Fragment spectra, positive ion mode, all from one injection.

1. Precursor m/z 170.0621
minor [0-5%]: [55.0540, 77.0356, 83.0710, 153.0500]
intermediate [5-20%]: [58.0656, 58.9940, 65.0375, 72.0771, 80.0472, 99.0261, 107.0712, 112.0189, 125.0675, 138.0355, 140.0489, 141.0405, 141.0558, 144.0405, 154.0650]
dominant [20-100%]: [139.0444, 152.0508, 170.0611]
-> C8H12NOS+; most likely C8H11NOS as [M+H]+. No structure assigned. Elutes at 43 s.
Peak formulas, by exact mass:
- 58.0656 C3H8N+
- 58.9940 C2H3S+
- 65.0375 C5H5+
- 99.0261 C5H7S+ (C3H5NO lost)
- 138.0355 C7H8NS+ (CH4O lost)
- 152.0508 C8H10NS+ (H2O lost)
- 170.0611 precursor

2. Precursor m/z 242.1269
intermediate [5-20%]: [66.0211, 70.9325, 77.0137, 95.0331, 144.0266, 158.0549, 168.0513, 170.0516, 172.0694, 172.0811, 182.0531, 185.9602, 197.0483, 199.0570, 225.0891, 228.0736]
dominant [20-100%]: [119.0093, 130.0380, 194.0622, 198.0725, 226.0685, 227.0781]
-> Unassigned. Elutes at 55 s.

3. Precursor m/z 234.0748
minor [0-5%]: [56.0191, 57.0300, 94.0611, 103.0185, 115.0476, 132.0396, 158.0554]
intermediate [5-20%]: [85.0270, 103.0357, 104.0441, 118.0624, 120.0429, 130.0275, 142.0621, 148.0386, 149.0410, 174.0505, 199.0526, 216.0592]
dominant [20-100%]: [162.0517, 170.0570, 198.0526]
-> Composition C12H12NO4+; not identified further. Elutes at 69 s.
Peak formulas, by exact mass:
- 85.0270 C4H5O2+
- 120.0429 C7H6NO+
- 148.0386 C8H6NO2+ (C4H6O2 lost)
- 198.0526 C12H8NO2+ (2 H2O lost)

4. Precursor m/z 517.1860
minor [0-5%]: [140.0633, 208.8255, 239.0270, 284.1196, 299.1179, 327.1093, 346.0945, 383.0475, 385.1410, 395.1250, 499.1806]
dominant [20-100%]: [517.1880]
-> No confident match or formula. Elutes at 81 s.

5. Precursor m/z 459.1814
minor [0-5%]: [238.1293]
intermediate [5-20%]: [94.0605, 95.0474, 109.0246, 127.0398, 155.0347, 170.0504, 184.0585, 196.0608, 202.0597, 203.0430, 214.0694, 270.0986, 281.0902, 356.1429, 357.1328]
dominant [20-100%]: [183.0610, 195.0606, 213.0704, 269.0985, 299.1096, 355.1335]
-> C19H32NaO11+; most likely C19H32O11 as [M+Na]+. No structure assigned. Class: Carboxylic acids and derivatives. Elutes at 83 s.
Peak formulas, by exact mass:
- 109.0246 C4H6NaO2+
- 127.0398 C6H7O3+
- 155.0347 C7H7O4+
- 183.0610 C7H12NaO4+
- 195.0606 C8H12NaO4+
- 213.0704 C17H9+
- 355.1335 C15H24NaO8+
Ranked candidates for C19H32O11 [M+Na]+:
- CC(O)CC(=O)OC(C)CC(=O)OC(C)CC(=O)OC(C)CC(=O)OCC(O)CO (0.39)
- none of these (0.61)

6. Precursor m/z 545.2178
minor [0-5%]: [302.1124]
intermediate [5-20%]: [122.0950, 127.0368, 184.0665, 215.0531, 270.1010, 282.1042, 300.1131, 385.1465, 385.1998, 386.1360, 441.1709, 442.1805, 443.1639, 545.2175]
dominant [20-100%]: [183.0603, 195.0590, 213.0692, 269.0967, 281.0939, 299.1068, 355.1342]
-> C23H38NaO13+; most likely C23H38O13 as [M+Na]+. No structure assigned. Class: Carboxylic acids and derivatives. Elutes at 94 s.
Peak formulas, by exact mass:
- 127.0368 C4H8NaO3+
- 183.0603 C7H12NaO4+
- 213.0692 C17H9+
- 545.2175 precursor

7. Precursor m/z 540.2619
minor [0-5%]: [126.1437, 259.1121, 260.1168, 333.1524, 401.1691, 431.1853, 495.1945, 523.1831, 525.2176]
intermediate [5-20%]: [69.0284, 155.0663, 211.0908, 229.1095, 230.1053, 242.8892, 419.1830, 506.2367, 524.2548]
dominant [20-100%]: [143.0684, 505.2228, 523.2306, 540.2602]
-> C23H42NO13+; most likely C23H38O13 as [M+NH4]+. No structure assigned. Class: Carboxylic acids and derivatives. Another ion of the same compound would help confirm this. Elutes at 94 s.
Peak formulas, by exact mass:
- 143.0684 C7H11O3+
- 431.1853 C20H31O10+
- 505.2228 C23H37O12+ (H2O + NH3 lost)
- 540.2602 precursor

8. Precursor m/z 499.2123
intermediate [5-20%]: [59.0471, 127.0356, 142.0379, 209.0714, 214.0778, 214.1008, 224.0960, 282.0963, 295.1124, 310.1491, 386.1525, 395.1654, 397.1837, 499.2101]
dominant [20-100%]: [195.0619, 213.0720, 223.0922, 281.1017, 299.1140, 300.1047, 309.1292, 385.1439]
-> C22H36NaO11+; most likely C22H36O11 as [M+Na]+. No structure assigned. Class: Carboxylic acids and derivatives. Elutes at 113 s.
Peak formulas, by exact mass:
- 127.0356 C4H8NaO3+
- 195.0619 C8H12NaO4+
- 213.0720 C8H14NaO5+
- 223.0922 C10H16NaO4+
- 281.1017 C14H17O6+
- 295.1124 C13H20NaO6+
- 299.1140 C14H19O7+
- 385.1439 C16H26NaO9+
- 499.2101 precursor
Ranked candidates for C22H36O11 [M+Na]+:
- CCOC(=O)CC(C)OC(=O)CC(C)OC(=O)CC(C)OC(=O)CC(C)OC(=O)CC(C)O (in silico) (0.20)
- none of these (0.80)

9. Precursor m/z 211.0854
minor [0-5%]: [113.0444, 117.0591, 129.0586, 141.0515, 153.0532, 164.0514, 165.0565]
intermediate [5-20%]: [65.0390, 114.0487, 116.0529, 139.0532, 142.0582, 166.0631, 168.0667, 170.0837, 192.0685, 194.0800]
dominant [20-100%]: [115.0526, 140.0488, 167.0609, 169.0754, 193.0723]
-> C13H11N2O+; most likely C13H10N2O as [M+H]+. No structure assigned. Elutes at 117 s.
Peak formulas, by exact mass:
- 65.0390 C5H5+
- 115.0526 C9H7+ (C4H4N2O lost)
- 139.0532 C11H7+ (C2H4N2O lost)
- 140.0488 C10H6N+ (C3H5NO lost)
- 166.0631 C12H8N+ (CH3NO lost)
- 167.0609 C11H7N2+ (C2H4O lost)
- 169.0754 C11H9N2+ (C2H2O lost)

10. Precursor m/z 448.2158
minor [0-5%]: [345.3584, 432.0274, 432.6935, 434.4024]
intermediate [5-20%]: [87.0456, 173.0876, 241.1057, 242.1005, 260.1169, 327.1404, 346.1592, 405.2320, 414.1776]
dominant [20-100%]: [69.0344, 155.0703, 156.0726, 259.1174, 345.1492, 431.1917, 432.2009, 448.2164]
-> C20H34NO10+; most likely C20H30O10 as [M+NH4]+. No structure assigned. Class: Carboxylic acids and derivatives. Elutes at 132 s.
Peak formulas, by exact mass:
- 69.0344 C4H5O+
- 155.0703 C8H11O3+
- 241.1057 C12H17O5+
- 242.1005 C11H16NO5+
- 259.1174 C12H19O6+
- 327.1404 C16H23O7+
- 414.1776 C19H28NO9+ (CH6O lost)
- 431.1917 C20H31O10+ (NH3 lost)
- 448.2164 precursor
Ranked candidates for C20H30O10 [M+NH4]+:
- CC1CC(=O)OC(C)CC(=O)OC(C)CC(=O)OC(C)CC(=O)OC(C)CC(=O)O1 (0.51)
- none of these (0.49)

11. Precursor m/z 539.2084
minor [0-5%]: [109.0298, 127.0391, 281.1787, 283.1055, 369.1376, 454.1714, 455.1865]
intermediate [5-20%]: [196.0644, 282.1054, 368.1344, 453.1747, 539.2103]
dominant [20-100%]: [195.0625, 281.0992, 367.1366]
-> Composition C24H36NaO12+; not identified further. Elutes at 134 s.
Peak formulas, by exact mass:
- 195.0625 C8H12NaO4+
- 539.2103 precursor

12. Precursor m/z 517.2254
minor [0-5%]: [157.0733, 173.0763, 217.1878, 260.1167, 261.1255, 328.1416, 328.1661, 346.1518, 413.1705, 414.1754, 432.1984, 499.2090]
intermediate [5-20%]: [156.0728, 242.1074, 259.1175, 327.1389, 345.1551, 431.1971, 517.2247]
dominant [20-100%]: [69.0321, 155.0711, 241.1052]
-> C24H37O12+; most likely C24H36O12 as [M+H]+. No structure assigned. Elutes at 134 s.
Peak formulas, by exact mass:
- 69.0321 C4H5O+
- 155.0711 C8H11O3+
- 241.1052 C12H17O5+
- 259.1175 C12H19O6+
- 345.1551 C16H25O8+
- 517.2247 precursor
Ranked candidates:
- CC1CC(=O)OC(C)CC(=O)OC(C)CC(=O)OC(C)CC(=O)OC(C)CC(=O)OC(C)CC(=O)O1 as [M+H]+ (0.49)
- CC(O)CC(=O)OC(C)CC(=O)OC(C)CC(=O)OC(C)CC(=O)OC(C)CC(=O)OC(C)CC(=O)O as [M+H-H2O]+ (0.13)
- CCC1OC(=O)C(CC)OC(=O)C(CC)OC(=O)C(CC)OC(=O)C(CC)OC(=O)C(CC)OC1=O as [M+H]+ (0.03)
- none of these (0.35)

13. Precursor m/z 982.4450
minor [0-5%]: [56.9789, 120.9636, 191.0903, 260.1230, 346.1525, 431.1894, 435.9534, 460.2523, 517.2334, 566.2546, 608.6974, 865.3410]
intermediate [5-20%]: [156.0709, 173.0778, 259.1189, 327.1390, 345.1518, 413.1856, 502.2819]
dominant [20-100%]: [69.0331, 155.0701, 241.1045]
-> C44H72NO23+; most likely C44H68O23 as [M+NH4]+. No structure assigned. Elutes at 137 s.
Peak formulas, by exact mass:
- 69.0331 C4H5O+
- 155.0701 C8H11O3+
- 191.0903 C8H15O5+
- 241.1045 C12H17O5+
- 327.1390 C23H19O2+
- 345.1518 C16H25O8+
- 413.1856 C31H25O+
Ranked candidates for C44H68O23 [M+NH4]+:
- CC(O)CC(=O)OC(C)CC(=O)OC(C)CC(=O)OC(C)CC(=O)OC(C)CC(=O)OC(C)CC(=O)OC(C)CC(=O)OC(C)CC(=O)OC(C)CC(=O)OC(C)CC(=O)OC(C)CC(=O)O (in silico) (0.19)
- none of these (0.81)

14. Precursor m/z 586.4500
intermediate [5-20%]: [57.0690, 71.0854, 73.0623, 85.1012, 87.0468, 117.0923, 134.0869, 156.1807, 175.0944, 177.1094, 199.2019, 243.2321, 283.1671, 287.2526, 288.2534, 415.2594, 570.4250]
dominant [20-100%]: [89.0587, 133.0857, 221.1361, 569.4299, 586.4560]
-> Level 3: related to the [M+NH4]+ ion of Polidocanol, CCCCCCCCCCCCOCCOCCOCCOCCOCCOCCOCCOCCOCCO, with -CH2 (-14.0157 Da). 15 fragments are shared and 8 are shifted. That gives C29H60O10 ([M+NH4]+). Treat the relationship as a lead only. Elutes at 148 s.
Peak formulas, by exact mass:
- 57.0690 C4H9+
- 71.0854 C5H11+
- 85.1012 C6H13+
- 89.0587 C4H9O2+
- 133.0857 C6H13O3+
- 175.0944 C8H15O4+
- 221.1361 C10H21O5+
- 243.2321 C15H31O2+
- 586.4560 precursor

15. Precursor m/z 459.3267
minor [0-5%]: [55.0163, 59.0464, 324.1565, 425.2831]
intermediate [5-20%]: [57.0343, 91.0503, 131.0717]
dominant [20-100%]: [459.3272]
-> C23H48NaO7+; most likely C23H48O7 as [M+Na]+. No structure assigned. Class: Organooxygen compounds. Another ion of the same compound would help confirm this. Elutes at 150 s.
Peak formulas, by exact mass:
- 57.0343 C3H5O+
- 459.3272 precursor

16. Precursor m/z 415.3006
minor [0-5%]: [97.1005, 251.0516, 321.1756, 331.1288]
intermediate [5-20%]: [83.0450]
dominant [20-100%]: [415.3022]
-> C21H44NaO6+; most likely C21H44O6 as [M+Na]+. No structure assigned. Class: Organooxygen compounds. Another ion of the same compound would help confirm this. Elutes at 152 s.
Peak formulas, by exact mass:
- 83.0450 C3H8NaO+
- 97.1005 C7H13+
- 415.3022 precursor

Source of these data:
Sample origin: Antarctic bacteria
Mass spectrometer: Agilent QTOF
Study: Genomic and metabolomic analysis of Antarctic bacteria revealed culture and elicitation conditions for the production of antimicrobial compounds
Tags: Metabolome, Antarctic, Bacteria
